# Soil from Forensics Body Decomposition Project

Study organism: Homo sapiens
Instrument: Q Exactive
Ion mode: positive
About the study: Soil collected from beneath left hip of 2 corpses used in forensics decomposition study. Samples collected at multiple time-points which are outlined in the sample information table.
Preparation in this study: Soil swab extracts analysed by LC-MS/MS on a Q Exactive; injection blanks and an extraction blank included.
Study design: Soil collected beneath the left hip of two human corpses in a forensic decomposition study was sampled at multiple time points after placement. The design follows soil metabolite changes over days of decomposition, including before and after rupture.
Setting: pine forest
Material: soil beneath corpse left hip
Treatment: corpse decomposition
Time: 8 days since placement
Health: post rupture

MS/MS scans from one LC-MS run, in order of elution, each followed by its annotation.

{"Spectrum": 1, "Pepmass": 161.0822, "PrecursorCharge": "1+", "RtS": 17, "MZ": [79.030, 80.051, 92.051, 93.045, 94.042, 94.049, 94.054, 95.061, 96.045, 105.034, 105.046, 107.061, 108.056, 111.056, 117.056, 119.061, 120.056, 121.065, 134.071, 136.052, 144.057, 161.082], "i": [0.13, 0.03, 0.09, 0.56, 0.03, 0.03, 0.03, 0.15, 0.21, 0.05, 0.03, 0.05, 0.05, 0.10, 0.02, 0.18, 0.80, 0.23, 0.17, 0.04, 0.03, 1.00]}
Composition C8H9N4+; not identified further. Confidence 0.97.
Assigned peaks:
- 93.045 C5H5N2+ (loss of C3H4N2)
- 95.061 C5H7N2+ (loss of C3H2N2)
- 107.061 C6H7N2+ (loss of C2H2N2)
- 108.056 C5H6N3+ (loss of C3H3N)
- 119.061 C7H7N2+ (loss of CH2N2)
- 120.056 C6H6N3+ (loss of C2H3N)
- 121.065 C6H7N3+•
- 134.071 C7H8N3+ (loss of HCN)
- 161.082 precursor

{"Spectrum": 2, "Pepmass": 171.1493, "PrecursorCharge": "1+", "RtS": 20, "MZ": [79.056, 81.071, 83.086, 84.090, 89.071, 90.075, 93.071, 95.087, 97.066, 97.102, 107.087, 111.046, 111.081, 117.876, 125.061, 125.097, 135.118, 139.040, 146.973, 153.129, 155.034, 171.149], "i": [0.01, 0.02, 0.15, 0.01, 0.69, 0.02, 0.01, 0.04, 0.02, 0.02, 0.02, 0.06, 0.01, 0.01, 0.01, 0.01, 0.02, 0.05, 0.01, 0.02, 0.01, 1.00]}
Likely formula C9H18N2O ([M+H]+, ion C9H19N2O+). Confidence 0.91.
Assigned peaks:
- 83.086 C6H11+ (loss of C3H8N2O)
- 89.071 C3H9N2O+ (loss of C6H10)
- 171.149 precursor
Ranked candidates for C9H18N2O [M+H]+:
- 3-Cyclohexyl-1,1-dimethylurea, CN(C)C(=O)NC1CCCCC1: 25%
- 1-Cyclohexyl-3-ethylurea, CCNC(=O)NC1CCCCC1: 5%
- none of these: 70%

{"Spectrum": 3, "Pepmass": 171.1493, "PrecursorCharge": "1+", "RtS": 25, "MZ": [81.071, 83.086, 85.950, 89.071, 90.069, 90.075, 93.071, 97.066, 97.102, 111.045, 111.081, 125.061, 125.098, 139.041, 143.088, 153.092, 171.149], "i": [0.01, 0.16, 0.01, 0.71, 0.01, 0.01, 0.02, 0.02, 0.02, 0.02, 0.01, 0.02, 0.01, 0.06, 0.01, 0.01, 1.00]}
Likely formula C9H18N2O ([M+H]+, ion C9H19N2O+). Confidence 0.91.
Assigned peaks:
- 83.086 C6H11+ (loss of C3H8N2O)
- 89.071 C3H9N2O+ (loss of C6H10)
- 171.149 precursor
Ranked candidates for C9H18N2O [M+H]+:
- 3-Cyclohexyl-1,1-dimethylurea, CN(C)C(=O)NC1CCCCC1: 25%
- 1-Cyclohexyl-3-ethylurea, CCNC(=O)NC1CCCCC1: 5%
- none of these: 70%

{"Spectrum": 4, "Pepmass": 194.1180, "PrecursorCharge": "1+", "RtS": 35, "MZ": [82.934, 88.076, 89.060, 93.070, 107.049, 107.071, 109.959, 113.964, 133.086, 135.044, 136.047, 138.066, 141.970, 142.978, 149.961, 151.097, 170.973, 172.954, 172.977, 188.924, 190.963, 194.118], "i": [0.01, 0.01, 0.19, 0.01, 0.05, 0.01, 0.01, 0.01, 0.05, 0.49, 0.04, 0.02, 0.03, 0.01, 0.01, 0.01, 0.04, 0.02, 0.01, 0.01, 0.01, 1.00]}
Composition C11H16NO2+; not identified further. Confidence 0.99.
Assigned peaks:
- 107.049 C7H7O+ (loss of C4H9NO)
- 135.044 C8H7O2+ (loss of C3H9N)
- 194.118 precursor

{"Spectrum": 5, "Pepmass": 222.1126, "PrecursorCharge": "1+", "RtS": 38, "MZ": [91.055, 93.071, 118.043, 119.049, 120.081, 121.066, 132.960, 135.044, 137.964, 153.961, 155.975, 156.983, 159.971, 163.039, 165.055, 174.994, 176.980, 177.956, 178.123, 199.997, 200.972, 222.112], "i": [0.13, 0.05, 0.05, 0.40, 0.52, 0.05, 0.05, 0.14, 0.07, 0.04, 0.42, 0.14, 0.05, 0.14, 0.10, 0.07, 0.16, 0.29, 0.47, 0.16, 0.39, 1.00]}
Likely formula C12H15NO3 ([M+H]+, ion C12H16NO3+). Confidence 0.94.
Assigned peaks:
- 91.055 C7H7+
- 119.049 C8H7O+
- 120.081 C8H10N+
- 135.044 C8H7O2+ (loss of C4H9NO)
- 163.039 C9H7O3+ (loss of C3H9N)
- 165.055 C9H9O3+ (loss of C3H7N)
- 178.123 C11H16NO+ (loss of CO2)
- 222.112 precursor

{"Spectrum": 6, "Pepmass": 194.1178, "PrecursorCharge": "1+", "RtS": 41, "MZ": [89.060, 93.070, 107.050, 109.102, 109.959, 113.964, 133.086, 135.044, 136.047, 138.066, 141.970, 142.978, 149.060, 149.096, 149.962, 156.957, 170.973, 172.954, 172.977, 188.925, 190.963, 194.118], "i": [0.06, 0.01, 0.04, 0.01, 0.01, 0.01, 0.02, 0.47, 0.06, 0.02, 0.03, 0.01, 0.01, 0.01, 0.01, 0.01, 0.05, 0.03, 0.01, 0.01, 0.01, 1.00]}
Composition C11H16NO2+; not identified further. Confidence 0.99.
Assigned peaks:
- 107.050 C7H7O+ (loss of C4H9NO)
- 135.044 C8H7O2+ (loss of C3H9N)
- 194.118 precursor

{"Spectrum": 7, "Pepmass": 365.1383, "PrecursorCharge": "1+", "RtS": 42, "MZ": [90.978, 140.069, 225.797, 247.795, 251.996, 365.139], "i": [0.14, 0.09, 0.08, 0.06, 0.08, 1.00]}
No annotation.

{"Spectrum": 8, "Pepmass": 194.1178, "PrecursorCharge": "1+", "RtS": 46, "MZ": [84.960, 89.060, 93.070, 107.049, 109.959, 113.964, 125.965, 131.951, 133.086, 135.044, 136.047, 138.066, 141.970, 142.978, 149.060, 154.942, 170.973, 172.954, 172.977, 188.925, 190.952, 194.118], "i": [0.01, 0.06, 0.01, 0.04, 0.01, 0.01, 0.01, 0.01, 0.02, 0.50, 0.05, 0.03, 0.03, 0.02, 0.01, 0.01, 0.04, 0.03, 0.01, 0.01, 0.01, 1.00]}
Composition C11H16NO2+; not identified further. Confidence 0.99.
Assigned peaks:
- 107.049 C7H7O+ (loss of C4H9NO)
- 135.044 C8H7O2+ (loss of C3H9N)
- 194.118 precursor

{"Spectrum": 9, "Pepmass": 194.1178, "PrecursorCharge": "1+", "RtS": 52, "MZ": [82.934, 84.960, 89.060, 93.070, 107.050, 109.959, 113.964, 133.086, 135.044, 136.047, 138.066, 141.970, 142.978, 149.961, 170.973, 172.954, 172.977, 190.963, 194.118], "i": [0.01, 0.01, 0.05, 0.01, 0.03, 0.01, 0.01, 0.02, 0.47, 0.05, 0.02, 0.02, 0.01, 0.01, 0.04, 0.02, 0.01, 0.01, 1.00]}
Composition C11H16NO2+; not identified further. Confidence 0.99.
Assigned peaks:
- 107.050 C7H7O+ (loss of C4H9NO)
- 135.044 C8H7O2+ (loss of C3H9N)
- 194.118 precursor

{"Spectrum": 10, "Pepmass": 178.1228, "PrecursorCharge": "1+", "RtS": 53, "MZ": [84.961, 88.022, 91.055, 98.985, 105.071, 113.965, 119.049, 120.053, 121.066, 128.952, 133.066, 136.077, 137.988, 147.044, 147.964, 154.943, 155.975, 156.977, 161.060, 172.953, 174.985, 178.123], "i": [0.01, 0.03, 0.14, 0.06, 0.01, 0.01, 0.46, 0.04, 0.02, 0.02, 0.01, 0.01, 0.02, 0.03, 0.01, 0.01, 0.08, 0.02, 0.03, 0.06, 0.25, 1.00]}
Composition C11H16NO+; not identified further. Confidence 1.00.
Assigned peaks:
- 91.055 C7H7+ (loss of C4H9NO)
- 119.049 C8H7O+ (loss of C3H9N)
- 178.123 precursor

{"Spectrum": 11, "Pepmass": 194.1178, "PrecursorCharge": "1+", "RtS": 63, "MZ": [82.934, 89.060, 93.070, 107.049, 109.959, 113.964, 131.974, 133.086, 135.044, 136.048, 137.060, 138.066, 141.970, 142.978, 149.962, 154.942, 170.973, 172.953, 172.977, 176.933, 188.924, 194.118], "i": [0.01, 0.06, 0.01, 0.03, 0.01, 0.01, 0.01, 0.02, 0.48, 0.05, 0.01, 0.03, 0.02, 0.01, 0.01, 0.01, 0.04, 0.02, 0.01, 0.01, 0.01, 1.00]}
Composition C11H16NO2+; not identified further. Confidence 0.99.
Assigned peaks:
- 107.049 C7H7O+ (loss of C4H9NO)
- 135.044 C8H7O2+ (loss of C3H9N)
- 194.118 precursor

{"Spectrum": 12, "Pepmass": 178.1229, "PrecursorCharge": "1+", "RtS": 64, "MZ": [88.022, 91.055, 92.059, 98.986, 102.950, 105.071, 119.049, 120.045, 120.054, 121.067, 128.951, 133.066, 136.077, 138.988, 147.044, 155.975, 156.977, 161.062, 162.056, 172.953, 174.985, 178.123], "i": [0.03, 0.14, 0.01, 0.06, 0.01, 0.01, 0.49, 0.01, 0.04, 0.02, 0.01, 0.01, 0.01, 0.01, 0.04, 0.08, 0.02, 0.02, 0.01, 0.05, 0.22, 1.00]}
Composition C11H16NO+; not identified further. Confidence 1.00.
Assigned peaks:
- 91.055 C7H7+ (loss of C4H9NO)
- 119.049 C8H7O+ (loss of C3H9N)
- 178.123 precursor

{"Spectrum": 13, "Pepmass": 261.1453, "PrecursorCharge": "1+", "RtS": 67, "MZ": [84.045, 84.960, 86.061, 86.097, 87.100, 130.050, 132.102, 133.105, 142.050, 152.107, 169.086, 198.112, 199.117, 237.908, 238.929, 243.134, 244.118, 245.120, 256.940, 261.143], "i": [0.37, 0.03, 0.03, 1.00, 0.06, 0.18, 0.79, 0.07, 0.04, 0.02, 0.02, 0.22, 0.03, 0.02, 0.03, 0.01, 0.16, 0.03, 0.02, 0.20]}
Putatively gamma-Glutamylleucine (C11H20N2O5, [M+H]+): CC(C)CC(NC(=O)CCC(N)C(=O)O)C(=O)O Regioisomers cannot be ruled out by MS2. (Carboxylic acids and derivatives).
Assigned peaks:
- 84.045 C4H6NO+
- 86.061 C4H8NO+
- 86.097 C5H12N+
- 130.050 C5H8NO3+
- 132.102 C6H14NO2+
- 142.050 C6H8NO3+
- 152.107 C9H14NO+
- 169.086 C9H13O3+ (loss of C2H8N2O2)
- 198.112 C10H16NO3+ (loss of CH5NO2)
- 243.134 C11H19N2O4+ (loss of H2O)
- 244.118 C11H18NO5+ (loss of NH3)
- 261.143 precursor

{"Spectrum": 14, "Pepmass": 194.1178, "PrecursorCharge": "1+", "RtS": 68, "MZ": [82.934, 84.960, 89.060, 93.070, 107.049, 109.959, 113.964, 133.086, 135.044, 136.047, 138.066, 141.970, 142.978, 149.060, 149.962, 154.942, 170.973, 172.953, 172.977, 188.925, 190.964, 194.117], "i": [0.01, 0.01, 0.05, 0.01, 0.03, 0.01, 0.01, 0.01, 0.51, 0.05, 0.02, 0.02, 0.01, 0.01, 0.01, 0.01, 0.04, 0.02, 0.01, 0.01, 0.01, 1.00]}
Composition C11H16NO2+; not identified further. Confidence 0.99.
Assigned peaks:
- 107.049 C7H7O+ (loss of C4H9NO)
- 135.044 C8H7O2+ (loss of C3H9N)
- 194.117 precursor

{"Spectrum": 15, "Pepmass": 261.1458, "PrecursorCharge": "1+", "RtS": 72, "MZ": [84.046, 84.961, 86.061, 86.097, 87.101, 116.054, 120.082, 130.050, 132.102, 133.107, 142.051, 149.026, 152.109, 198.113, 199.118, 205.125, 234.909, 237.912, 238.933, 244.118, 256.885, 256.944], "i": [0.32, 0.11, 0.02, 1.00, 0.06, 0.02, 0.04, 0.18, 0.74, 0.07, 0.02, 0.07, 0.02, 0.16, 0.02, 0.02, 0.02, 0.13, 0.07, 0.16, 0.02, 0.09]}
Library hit: gamma-Glutamylleucine; C11H20N2O5; [M+H]+; CC(C)CC(NC(=O)CCC(N)C(=O)O)C(=O)O. Isomers are not excluded. Compound class: Carboxylic acids and derivatives.
Assigned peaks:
- 86.061 C4H8NO+
- 86.097 C5H12N+
- 130.050 C5H8NO3+
- 132.102 C6H14NO2+
- 198.113 C10H16NO3+ (loss of CH5NO2)
- 244.118 C11H18NO5+ (loss of NH3)

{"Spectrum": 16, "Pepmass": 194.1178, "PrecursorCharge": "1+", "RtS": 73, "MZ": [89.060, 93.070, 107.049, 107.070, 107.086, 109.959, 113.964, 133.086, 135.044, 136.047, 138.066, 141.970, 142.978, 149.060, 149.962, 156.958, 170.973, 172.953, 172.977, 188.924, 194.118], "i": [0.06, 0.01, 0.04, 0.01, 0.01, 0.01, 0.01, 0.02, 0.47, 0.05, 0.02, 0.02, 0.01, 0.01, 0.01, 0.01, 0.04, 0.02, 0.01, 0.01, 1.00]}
Composition C11H16NO2+; not identified further. Confidence 0.99.
Assigned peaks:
- 107.049 C7H7O+ (loss of C4H9NO)
- 135.044 C8H7O2+ (loss of C3H9N)
- 194.118 precursor

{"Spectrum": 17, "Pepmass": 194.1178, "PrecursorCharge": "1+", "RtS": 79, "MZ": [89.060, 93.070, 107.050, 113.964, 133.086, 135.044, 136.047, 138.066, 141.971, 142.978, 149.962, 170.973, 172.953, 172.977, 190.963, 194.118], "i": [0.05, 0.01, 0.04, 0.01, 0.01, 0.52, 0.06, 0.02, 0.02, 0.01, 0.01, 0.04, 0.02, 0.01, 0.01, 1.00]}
Composition C11H16NO2+; not identified further. Confidence 0.99.
Assigned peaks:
- 107.050 C7H7O+ (loss of C4H9NO)
- 135.044 C8H7O2+ (loss of C3H9N)
- 194.118 precursor

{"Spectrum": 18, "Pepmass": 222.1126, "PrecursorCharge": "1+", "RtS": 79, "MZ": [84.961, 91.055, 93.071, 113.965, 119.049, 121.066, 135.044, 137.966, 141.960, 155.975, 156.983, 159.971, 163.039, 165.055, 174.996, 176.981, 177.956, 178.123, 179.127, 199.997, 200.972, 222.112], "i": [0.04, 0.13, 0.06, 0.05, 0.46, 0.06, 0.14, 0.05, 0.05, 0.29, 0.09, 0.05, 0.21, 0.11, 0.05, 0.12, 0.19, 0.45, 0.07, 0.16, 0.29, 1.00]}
Composition C12H16NO3+; not identified further. Confidence 0.96.
Assigned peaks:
- 91.055 C7H7+
- 119.049 C8H7O+
- 135.044 C8H7O2+ (loss of C4H9NO)
- 163.039 C9H7O3+ (loss of C3H9N)
- 165.055 C9H9O3+ (loss of C3H7N)
- 178.123 C11H16NO+ (loss of CO2)
- 222.112 precursor

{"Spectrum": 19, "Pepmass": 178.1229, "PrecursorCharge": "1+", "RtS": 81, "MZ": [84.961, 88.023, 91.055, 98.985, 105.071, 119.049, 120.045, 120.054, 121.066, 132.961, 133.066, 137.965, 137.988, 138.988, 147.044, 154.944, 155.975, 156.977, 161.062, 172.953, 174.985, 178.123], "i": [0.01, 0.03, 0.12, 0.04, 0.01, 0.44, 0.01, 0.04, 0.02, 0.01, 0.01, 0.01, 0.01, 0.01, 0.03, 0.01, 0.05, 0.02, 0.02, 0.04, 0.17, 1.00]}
Composition C11H16NO+; not identified further. Confidence 1.00.
Assigned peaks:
- 91.055 C7H7+ (loss of C4H9NO)
- 119.049 C8H7O+ (loss of C3H9N)
- 178.123 precursor

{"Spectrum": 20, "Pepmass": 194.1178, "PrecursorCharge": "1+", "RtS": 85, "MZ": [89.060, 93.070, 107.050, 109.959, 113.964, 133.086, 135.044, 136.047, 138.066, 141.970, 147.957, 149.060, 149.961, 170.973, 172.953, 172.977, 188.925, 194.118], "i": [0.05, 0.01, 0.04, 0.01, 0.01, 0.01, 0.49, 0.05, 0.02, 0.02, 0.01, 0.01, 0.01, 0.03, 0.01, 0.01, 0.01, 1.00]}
Composition C11H16NO2+; not identified further. Confidence 0.99.
Assigned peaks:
- 107.050 C7H7O+ (loss of C4H9NO)
- 135.044 C8H7O2+ (loss of C3H9N)
- 194.118 precursor

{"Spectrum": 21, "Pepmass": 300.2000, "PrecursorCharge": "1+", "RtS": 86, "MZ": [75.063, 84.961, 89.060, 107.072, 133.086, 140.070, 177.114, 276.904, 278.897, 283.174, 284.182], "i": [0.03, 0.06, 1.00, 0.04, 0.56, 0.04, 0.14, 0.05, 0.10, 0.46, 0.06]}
Best structure, with high confidence: Hexaethylene glycol, OCCOCCOCCOCCOCCOCCO (C12H26O7, [M+NH4]+). Likely class: Organooxygen compounds. Confidence 0.93.
Assigned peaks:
- 89.060 C4H9O2+ (*CCOCCO)
- 133.086 C6H13O3+ (*CCOCCOCCO)
- 283.174 C12H27O7+ (loss of NH3)
Ranked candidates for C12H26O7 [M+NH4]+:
- Hexaethylene glycol, OCCOCCOCCOCCOCCOCCO: 93%
- none of these: 7%

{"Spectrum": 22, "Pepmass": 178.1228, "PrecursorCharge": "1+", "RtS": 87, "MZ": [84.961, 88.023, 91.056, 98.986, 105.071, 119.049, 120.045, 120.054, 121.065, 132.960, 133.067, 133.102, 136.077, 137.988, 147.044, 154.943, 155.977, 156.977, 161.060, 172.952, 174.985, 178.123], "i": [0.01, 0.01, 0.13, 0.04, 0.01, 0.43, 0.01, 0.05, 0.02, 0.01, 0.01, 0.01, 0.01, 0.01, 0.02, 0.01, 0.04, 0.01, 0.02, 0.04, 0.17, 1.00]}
Composition C11H16NO+; not identified further. Confidence 1.00.
Assigned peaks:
- 119.049 C8H7O+ (loss of C3H9N)
- 121.065 C8H9O+ (loss of C3H7N)
- 178.123 precursor

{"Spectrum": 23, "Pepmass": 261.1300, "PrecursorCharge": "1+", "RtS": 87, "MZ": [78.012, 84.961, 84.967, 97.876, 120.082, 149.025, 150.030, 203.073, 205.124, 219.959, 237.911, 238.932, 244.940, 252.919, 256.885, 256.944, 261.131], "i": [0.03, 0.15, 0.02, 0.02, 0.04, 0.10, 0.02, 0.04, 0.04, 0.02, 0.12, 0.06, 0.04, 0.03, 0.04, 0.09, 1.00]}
Not annotated.

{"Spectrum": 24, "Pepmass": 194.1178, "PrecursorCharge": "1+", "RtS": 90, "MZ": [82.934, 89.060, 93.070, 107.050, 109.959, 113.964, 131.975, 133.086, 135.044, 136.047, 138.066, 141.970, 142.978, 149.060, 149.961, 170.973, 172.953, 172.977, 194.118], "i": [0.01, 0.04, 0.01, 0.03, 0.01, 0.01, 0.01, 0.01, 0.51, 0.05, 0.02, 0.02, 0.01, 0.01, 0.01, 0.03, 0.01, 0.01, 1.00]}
Composition C11H16NO2+; not identified further. Confidence 0.99.
Assigned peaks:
- 107.050 C7H7O+ (loss of C4H9NO)
- 135.044 C8H7O2+ (loss of C3H9N)
- 194.118 precursor

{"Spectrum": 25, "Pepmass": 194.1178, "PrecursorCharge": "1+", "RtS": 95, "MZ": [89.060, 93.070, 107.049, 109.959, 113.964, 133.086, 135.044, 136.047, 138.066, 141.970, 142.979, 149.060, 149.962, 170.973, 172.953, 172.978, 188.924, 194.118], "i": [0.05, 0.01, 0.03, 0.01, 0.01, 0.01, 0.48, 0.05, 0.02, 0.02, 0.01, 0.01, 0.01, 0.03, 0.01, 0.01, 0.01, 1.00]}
Composition C11H16NO2+; not identified further. Confidence 0.99.
Assigned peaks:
- 107.049 C7H7O+ (loss of C4H9NO)
- 135.044 C8H7O2+ (loss of C3H9N)
- 194.118 precursor
